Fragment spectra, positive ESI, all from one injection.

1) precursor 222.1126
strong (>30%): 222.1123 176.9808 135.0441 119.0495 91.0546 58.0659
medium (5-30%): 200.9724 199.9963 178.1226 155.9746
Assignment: Fragment formulas: 119.0495 C8H7O+, 91.0546 C7H7+, 58.0659 C3H8N+. The ion is C12H16NO3+. (p = 0.96). RT 99 s.

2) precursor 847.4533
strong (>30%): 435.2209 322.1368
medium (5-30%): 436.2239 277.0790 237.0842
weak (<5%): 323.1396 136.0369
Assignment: No confident match or formula. RT 125 s.

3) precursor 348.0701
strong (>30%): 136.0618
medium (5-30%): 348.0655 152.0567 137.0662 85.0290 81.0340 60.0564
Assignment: Tentative: adenosine 5'-monophosphate (C10H14N5O7P, [M+H]+), Nc1ncnc2c1ncn2C1OC(COP(=O)(O)O)C(O)C1O, or a close isomer. The spectrum does not separate it from 3'-AMP (Nc1ncnc2c1ncn2C1OC(CO)C(OP(=O)(O)O)C1O). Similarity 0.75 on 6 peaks. RT 23 s.

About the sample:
Sample origin: Mus musculus
MS platform: Q Exactive
This injection: extract: methanol-water (1:1); latitude and longitude as deposited: 35.19 N, 97.44 W; method: C8 column, positive mode, Q Exactive; material: heart slices
Study: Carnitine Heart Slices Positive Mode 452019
